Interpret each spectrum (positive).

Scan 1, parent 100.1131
53.041 Th / 4 | 55.055 Th / 100 = C4H7+ (C2H7N lost) | 83.085 Th / 64 = C6H11+ (NH3 lost)
100.110 Th / 44
-> Composition C6H14N+; not identified further. Likely class: Organonitrogen compounds. (p = 0.92). It comes off at 0.2 min.

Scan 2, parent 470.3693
74.098 Th / 8 | 89.060 Th / 11 = C4H9O2+ | 100.112 Th / 4
102.128 Th / 8 | 133.084 Th / 16 = C6H13O3+ | 177.111 Th / 8 = C8H17O4+
327.201 Th / 27 = C14H31O8+ | 389.339 Th / 5 | 399.324 Th / 5
417.334 Th / 4 | 435.347 Th / 5 | 453.170 Th / 4
453.342 Th / 58 = C23H49O8+ (NH3 lost) | 470.366 Th / 100 = precursor
-> Likely formula C23H48O8 ([M+NH4]+, ion C23H52NO8+). Likely class: Organooxygen compounds. (p = 0.97). It comes off at 0.9 min.
Ranked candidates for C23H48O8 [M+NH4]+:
- 45% CCCCCCCCCOCCOCCOCCOCCOCCOCCOCCO
- 55% something else

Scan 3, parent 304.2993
58.066 Th / 3 = C3H8N+ | 58.074 Th / 1 | 91.054 Th / 11 = C7H7+
113.063 Th / 1 | 135.079 Th / 1 | 185.118 Th / 1
199.171 Th / 1 | 212.236 Th / 16 = C14H30N+ (C7H8 lost) | 219.175 Th / 1
304.299 Th / 100 = precursor
-> [M]+ of C21H38N: Benzododecinium, CCCCCCCCCCCC[N+](C)(C)Cc1ccccc1, or an isomer much like it. Likely class: Benzene and substituted derivatives. (p = 0.93). It comes off at 1.1 min.
Ranked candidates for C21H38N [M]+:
- 93% Benzododecinium, CCCCCCCCCCCC[N+](C)(C)Cc1ccccc1
- 7% something else

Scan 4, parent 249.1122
105.070 Th / 12 = C8H9+ | 133.064 Th / 100 = C9H9O+ | 151.076 Th / 4
249.112 Th / 14 = precursor
-> Composition C14H17O4+; not identified further. (p = 1.00). It comes off at 1.2 min.

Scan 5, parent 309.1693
105.069 Th / 9 = C8H9+ | 131.083 Th / 4 | 133.063 Th / 100 = C9H9O+
133.102 Th / 5 | 141.090 Th / 5 = C8H13O2+ | 151.075 Th / 5 = C9H11O2+
159.088 Th / 5 | 159.116 Th / 15 = C12H15+ | 172.086 Th / 5
187.110 Th / 8 = C13H15O+ | 201.086 Th / 8 | 231.100 Th / 54 = C14H15O3+ (C3H10O2 lost)
249.110 Th / 28 = C14H17O4+ (C3H8O lost) | 292.262 Th / 4
-> Best ion formula, uncertain: C17H25O5+. (p = 0.86). It comes off at 1.2 min.

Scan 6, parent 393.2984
145.100 Th / 8 = C11H13+ | 149.022 Th / 11 = C8H5O3+ | 175.147 Th / 12 = C13H19+
259.205 Th / 8 = C18H27O+ | 291.231 Th / 6 = C19H31O2+ | 311.208 Th / 9
315.267 Th / 15 = C22H35O+ (C2H6O3 lost) | 333.244 Th / 7 = C21H33O3+ (C3H8O lost) | 333.277 Th / 11 = C22H37O2+ (C2H4O2 lost)
347.294 Th / 13 = C23H39O2+ (CH2O2 lost) | 357.277 Th / 31 = C24H37O2+ (2 H2O lost) | 365.303 Th / 7 = C23H41O3+ (CO lost)
375.289 Th / 54 = C24H39O3+ (H2O lost) | 393.299 Th / 100 = precursor
-> Best ion formula, uncertain: C24H41O4+. (p = 0.79). It comes off at 1.3 min.

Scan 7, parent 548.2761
184.072 Th / 100 | 445.230 Th / 5 = C20H39NaO7P+ | 475.124 Th / 6
487.222 Th / 15 = C25H37NaO6P+ (C2H7NO lost) | 505.232 Th / 42 = C25H39NaO7P+ (C2H5N lost) | 548.275 Th / 77 = precursor
-> Composition C27H44NNaO7P+; not identified further. Likely class: Glycerophospholipids. (p = 0.97). It comes off at 1.3 min.

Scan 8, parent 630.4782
89.059 Th / 4 = C4H9O2+ | 133.085 Th / 6 = C6H13O3+ | 177.111 Th / 5 = C8H17O4+
184.072 Th / 2 | 279.230 Th / 1 = C18H31O2+ | 353.221 Th / 1
459.277 Th / 19 = C20H43O11+ | 467.684 Th / 1 | 518.736 Th / 1
570.288 Th / 1 | 571.188 Th / 1 | 572.341 Th / 3
613.447 Th / 8 = C31H65O11+ (NH3 lost) | 630.478 Th / 100 = precursor
-> Likely formula C31H64O11 ([M+NH4]+, ion C31H68NO11+). Likely class: Organooxygen compounds. (p = 0.96). It comes off at 1.3 min.
Ranked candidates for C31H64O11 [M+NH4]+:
- 22% CCCCCCCCCCCOCCOCCOCCOCCOCCOCCOCCOCCOCCOCCO
- 10% CCCCCC(CCCCC)OCCOCCOCCOCCOCCOCCOCCOCCOCCOCCO
- 6% CCCCCCCCCC(C)OCCOCCOCCOCCOCCOCCOCCOCCOCCOCCO (in silico)
- 62% something else

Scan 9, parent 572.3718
89.060 Th / 1 | 104.106 Th / 5 = C5H14NO+ | 125.000 Th / 1 = C2H6O4P+
133.084 Th / 1 | 177.111 Th / 1 | 184.071 Th / 20 = C5H15NO4P+
371.226 Th / 1 | 372.230 Th / 4 = C19H35NO4P+ | 373.233 Th / 4 = C16H38O7P+
513.256 Th / 1 | 554.360 Th / 6 = C30H53NO6P+ (H2O lost) | 555.435 Th / 1
570.533 Th / 2 | 572.371 Th / 100 = precursor
-> Lipid: LPC 22:4 (C30H54NO7P, [M+H]+). It comes off at 1.8 min.

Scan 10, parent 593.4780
104.108 Th / 10 | 279.231 Th / 10 = C18H31O2+ | 295.225 Th / 6 = C18H31O3+
403.359 Th / 5 | 474.273 Th / 14 | 497.092 Th / 6
533.343 Th / 24 | 539.442 Th / 6 = C36H59O3+ (3 H2O lost) | 551.351 Th / 6
557.457 Th / 41 = C36H61O4+ (2 H2O lost) | 558.459 Th / 28 | 575.466 Th / 86 = C36H63O5+ (H2O lost)
576.472 Th / 8 | 593.476 Th / 100 = precursor
-> Composition C36H65O6+; not identified further. (p = 0.96). It comes off at 2.0 min.

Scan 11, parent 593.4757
279.230 Th / 5 = C18H31O2+ | 293.246 Th / 3 = C19H33O2+ | 295.223 Th / 3
389.340 Th / 2 = C26H45O2+ | 391.355 Th / 3 = C26H47O2+ | 403.355 Th / 5 = C27H47O2+
539.443 Th / 2 = C36H59O3+ (3 H2O lost) | 540.445 Th / 2 | 557.455 Th / 13 = C36H61O4+ (2 H2O lost)
558.460 Th / 9 | 563.325 Th / 3 | 575.466 Th / 26 = C36H63O5+ (H2O lost)
576.465 Th / 6 | 593.475 Th / 100 = precursor
-> Composition C36H65O6+; not identified further. Likely class: Fatty Acyls. (p = 0.94). It comes off at 2.4 min.

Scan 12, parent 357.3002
81.070 Th / 8 = C6H9+ | 83.084 Th / 9 = C6H11+ | 107.085 Th / 10 = C8H11+
109.102 Th / 12 = C8H13+ | 121.099 Th / 20 | 135.115 Th / 22
149.131 Th / 11 | 247.241 Th / 46 = C18H31+ | 256.965 Th / 21
265.251 Th / 100 = C18H33O+ (C3H8O3 lost) | 283.263 Th / 13 = C18H35O2+ (C3H6O2 lost) | 339.288 Th / 51 = C21H39O3+ (H2O lost)
341.092 Th / 11 | 357.299 Th / 91 = precursor
-> Composition C21H41O4+; not identified further. Likely class: Glycerolipids. (p = 1.00). It comes off at 2.9 min.

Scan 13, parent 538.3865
86.097 Th / 1 | 104.107 Th / 5 = C5H14NO+ | 124.998 Th / 1 = C2H6O4P+
184.072 Th / 23 = C5H15NO4P+ | 355.314 Th / 1 | 356.070 Th / 1
520.375 Th / 11 = C27H55NO6P+ (H2O lost) | 521.422 Th / 2 | 536.657 Th / 1
538.386 Th / 100 = precursor
-> [M+H]+ of LPC 19:0, C27H56NO7P (rule-based lipid annotation). Branching and the place of the chain on the backbone are not determined. It comes off at 2.9 min.

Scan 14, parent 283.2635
55.055 Th / 14 = C4H7+ | 102.969 Th / 12 | 114.961 Th / 20
121.100 Th / 13 = C9H13+ | 135.117 Th / 10 = C10H15+ | 163.023 Th / 11
163.147 Th / 22 | 171.135 Th / 12 | 191.176 Th / 13
195.171 Th / 12 | 227.201 Th / 13 = C14H27O2+ (C4H8 lost) | 247.241 Th / 34 = C18H31+ (2 H2O lost)
265.251 Th / 64 = C18H33O+ (H2O lost) | 283.262 Th / 100 = precursor
-> Composition C18H35O2+; not identified further. May be an in-source fragment. (p = 1.00). It comes off at 3.1 min.

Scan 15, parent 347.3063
57.073 Th / 11 | 81.074 Th / 7 | 83.084 Th / 4 = C6H11+
85.103 Th / 3 | 95.086 Th / 4 | 123.117 Th / 5 = C9H15+
253.251 Th / 12 = C17H33O+ (C5H6N2 lost) | 254.258 Th / 8 | 255.255 Th / 13
327.287 Th / 10 | 329.293 Th / 100 = C22H37N2+ (H2O lost) | 347.310 Th / 7
-> C22H39N2O+ fits the precursor and fragments; [M+H]+ of C22H38N2O. Structure not assigned. It comes off at 3.2 min.

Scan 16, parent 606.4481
104.106 Th / 3 = C5H14NO+ | 184.072 Th / 13 = C5H15NO4P+ | 266.180 Th / 2
423.384 Th / 2 = C27H51O3+ | 465.401 Th / 2 | 588.416 Th / 3
588.435 Th / 4 = C32H63NO6P+ (H2O lost) | 604.494 Th / 2 | 604.517 Th / 1
606.448 Th / 100 = precursor
-> Level 3: LPC 24:1 | C32H64NO7P | [M+H]+. It comes off at 4.4 min.

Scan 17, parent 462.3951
149.096 Th / 4 = C10H13O+ | 151.073 Th / 10 | 165.091 Th / 9 = C10H13O2+
166.084 Th / 12 | 203.105 Th / 14 = C13H15O2+ | 341.022 Th / 4
415.353 Th / 5 = C28H47O2+ (CH5NO lost) | 420.356 Th / 12 | 427.303 Th / 5
427.357 Th / 11 = C29H47O2+ (H2O + NH3 lost) | 444.355 Th / 9 | 444.382 Th / 100 = C29H50NO2+ (H2O lost)
445.118 Th / 7 | 462.393 Th / 96 = precursor
-> Best ion formula, uncertain: C29H52NO3+. (p = 0.67). It comes off at 4.4 min.

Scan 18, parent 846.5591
184.072 Th / 3 | 185.076 Th / 1 | 455.309 Th / 1
663.497 Th / 13 | 689.405 Th / 1 | 787.490 Th / 19 = C43H73NaO9P+ (C3H9N lost)
828.573 Th / 1 | 843.844 Th / 1 | 846.563 Th / 100 = precursor
-> Lipid PC 38:5;O (C46H82NO9P, [M+Na]+); chains and positions are not fixed. (p = 0.92). It comes off at 5.1 min.

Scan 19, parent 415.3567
88.112 Th / 7 | 119.086 Th / 25 = C9H11+ | 151.074 Th / 42 = C9H11O2+
165.088 Th / 5 | 177.090 Th / 20 = C11H13O2+ | 191.106 Th / 29 = C12H15O2+
205.121 Th / 20 = C13H17O2+ | 219.137 Th / 11 = C14H19O2+ | 295.194 Th / 6
355.067 Th / 9 | 387.326 Th / 4 = C26H43O2+ (C2H4 lost) | 397.307 Th / 5
398.365 Th / 4 | 415.356 Th / 100 = precursor
-> Composition C28H47O2+; not identified further. (p = 0.98). It comes off at 5.1 min.
Ranked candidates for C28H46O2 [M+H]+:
- 15% CC(C)=CCCC(C)CCCC(C)CCCC1(C)CCc2cc(O)c(C)c(C)c2O1
- 8% CC(=CCCC(C)CCCC1(C)CCc2c(C)c(O)cc(C)c2O1)CCCC(C)C
- 7% CC(=CCC1=CC(=O)C(C)=C(C)C1=O)CCCC(C)CCCC(C)CCCC(C)C
- 70% something else

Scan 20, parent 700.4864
146.981 Th / 4 = C2H5NaO4P+ | 184.073 Th / 18 | 495.440 Th / 5
517.422 Th / 12 | 517.462 Th / 1 = C34H61O3+ | 641.417 Th / 15 = C33H63NaO8P+ (C3H9N lost)
641.465 Th / 2 | 700.489 Th / 100 = precursor
-> Composition C36H72NNaO8P+; not identified further. Likely class: Glycerophospholipids. (p = 0.99). It comes off at 5.3 min.

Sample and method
Preparation in this study: Serum lipid extraction.
Study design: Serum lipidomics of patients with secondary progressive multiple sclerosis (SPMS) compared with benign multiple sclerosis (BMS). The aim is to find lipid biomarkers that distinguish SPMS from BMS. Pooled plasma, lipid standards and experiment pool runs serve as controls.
Run details: run type: pooled QC; method: LC-QTOF positive mode
Title: Metabolomics Workbench ST000688 - GNPS - Biomarkers for different types of Multiple Scelerosis (MS) (BMS vs SPMS lipidomics)
